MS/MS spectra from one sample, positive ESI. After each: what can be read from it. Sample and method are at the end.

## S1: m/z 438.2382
292.201 100 C16H26N3O2+ (C9H6O2 lost)
438.238 73 precursor
204.102 60 C12H14NO2+
147.044 46 C9H7O2+
275.175 21 C16H23N2O2+ (C9H9NO2 lost)
274.191 14 C16H24N3O+ (C9H8O3 lost)
72.081 12 C4H10N+
221.128 12 C12H17N2O2+
421.210 9
218.117 5 C13H16NO2+
203.117 5 C12H15N2O+
Result: Composition C25H32N3O4+; not identified further. Retention 4.3 min.

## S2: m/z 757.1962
147.044 100 C9H7O2+
329.065 45 C17H13O7+
353.065 23 C19H13O7+
431.097 18
449.107 16 C21H21O11+
299.054 15 C16H11O6+
383.076 15 C20H15O8+
413.086 13 C21H17O9+
395.076 12
291.086 9 C15H15O6+
165.054 4 C9H9O3+
287.055 4 C15H11O6+
Result: Level 3: C36H36O18 | [M+H]+ | Isoorientin-2''-O-(6'''-(E)-P-coumaroyl)-glucoside or isomer | O=C(C=Cc1ccc(O)cc1)OCC1OC(OC2C(c3c(O)cc4oc(-c5ccc(O)c(O)c5)cc(=O)c4c3O)OC(CO)C(O)C2O)C(O)C(O)C1O. Retention 4.3 min.

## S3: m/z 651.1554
313.070 100 C17H13O6+
337.070 65 C19H13O6+
415.102 56 C21H19O9+
283.060 46 C16H11O5+
367.081 42 C20H15O7+
379.081 41 C21H15O7+
397.091 34 C21H17O8+
433.113 32 C21H21O10+
129.055 21
349.070 14 C20H13O6+
295.060 12 C17H11O5+
71.050 12
69.034 11 C4H5O+
427.103 11
325.070 10 C18H13O6+
361.069 10 C21H13O6+
409.092 7 C22H17O8+
85.029 7 C4H5O2+
391.080 5 C22H15O7+
323.092 5 C19H15O5+
505.095 4
425.086 4
271.060 4 C15H11O5+
351.086 4 C20H15O6+
Result: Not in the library, but it fragments like Isovitexin 2''-O-arabinoside (O=c1cc(-c2ccc(O)cc2)oc2cc(O)c(C3OC(CO)C(O)C(O)C3OC3OCC(O)C(O)C3O)c(O)c12) offset by +86.0004 = +C3H2O3. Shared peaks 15, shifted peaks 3. So [M+H]+ of C29H30O17. The formula is firmer than the structure. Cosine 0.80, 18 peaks. Retention 4.2 min.

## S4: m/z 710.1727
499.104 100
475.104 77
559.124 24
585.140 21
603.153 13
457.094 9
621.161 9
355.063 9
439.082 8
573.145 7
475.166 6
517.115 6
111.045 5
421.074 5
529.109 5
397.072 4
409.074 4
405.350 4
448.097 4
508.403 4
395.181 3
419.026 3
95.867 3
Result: Unassigned. Retention 4.2 min.

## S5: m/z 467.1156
329.084 100 C12H18NaO9+ (C7H6O3 lost)
467.115 93 precursor
347.094 79 C12H20NaO10+ (C7H4O2 lost)
267.082 7
185.042 4 C6H10NaO5+
347.051 4
325.350 3
Result: C19H24NaO12+; most likely C19H24O12 as [M+Na]+. No structure assigned. Retention 4.3 min.

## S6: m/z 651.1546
313.070 100 C17H13O6+
337.070 54 C19H13O6+
415.102 44 C21H19O9+
283.059 36 C16H11O5+
379.081 35 C21H15O7+
367.080 32 C20H15O7+
433.113 25 C21H21O10+
397.092 24 C21H17O8+
129.054 17 C6H9O3+
349.070 12 C20H13O6+
69.034 11 C4H5O+
323.090 11 C19H15O5+
425.085 10 C22H17O9+
361.071 8 C21H13O6+
505.095 8
85.029 7 C4H5O2+
469.075 7 C23H17O11+ (C6H14O6 lost)
295.059 7 C17H11O5+
427.103 7 C22H19O9+
71.050 7 C4H7O+
391.085 5 C15H19O12+
271.061 4 C15H11O5+
242.970 4
68.034 3
Result: Composition C29H31O17+; not identified further. Retention 4.2 min.

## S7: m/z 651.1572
313.070 100 C17H13O6+
337.070 68 C19H13O6+
415.103 51 C21H19O9+
283.060 45 C16H11O5+
367.081 38 C20H15O7+
379.080 32 C21H15O7+
397.091 29 C21H17O8+
433.113 26 C21H21O10+
129.054 25 C6H9O3+
69.034 11 C4H5O+
349.070 10 C20H13O6+
71.050 8 C4H7O+
361.067 8
425.090 8
505.095 7
295.061 6 C17H11O5+
415.051 6 C16H15O13+
469.072 6
323.093 5 C19H15O5+
325.071 5 C18H13O6+
427.106 4
639.459 4
574.991 4
85.029 4
146.181 3
95.877 3
Result: Composition C29H31O17+; not identified further. Class: Flavonoids. Retention 4.2 min.

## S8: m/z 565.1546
313.070 100 C17H13O6+
337.070 62 C19H13O6+
283.060 58 C16H11O5+
367.081 48 C20H15O7+ (C6H14O7 lost)
415.102 44 C21H19O9+ (C5H10O5 lost)
397.091 42 C21H17O8+ (C5H12O6 lost)
433.112 40 C21H21O10+ (C5H8O4 lost)
379.080 33
73.029 8 C3H5O2+
361.070 8
349.069 7
323.091 6 C19H15O5+
351.088 5 C20H15O6+
271.061 5 C15H11O5+
295.061 4 C17H11O5+
Result: C26H29O14+; most likely C26H28O14 as [M+H]+. No structure assigned. Retention 4.3 min.
Chance of each structure for C26H28O14 [M+H]+: O=c1cc(-c2ccc(O)cc2)oc2c(C3OC(CO)C(O)C(O)C3OC3OCC(O)C(O)C3O)c(O)cc(O)c12 34%; Isovitexin 2''-O-arabinoside, O=c1cc(-c2ccc(O)cc2)oc2cc(O)c(C3OC(CO)C(O)C(O)C3OC3OCC(O)C(O)C3O)c(O)c12 13%; none of these 53%

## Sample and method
Organism or sample type: Oxalis triangularis
MS platform: Orbitrap Fusion
Material: flower
Setting: botanical garden, adult live plants
Project: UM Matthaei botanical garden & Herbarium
Keywords: Plant peptides
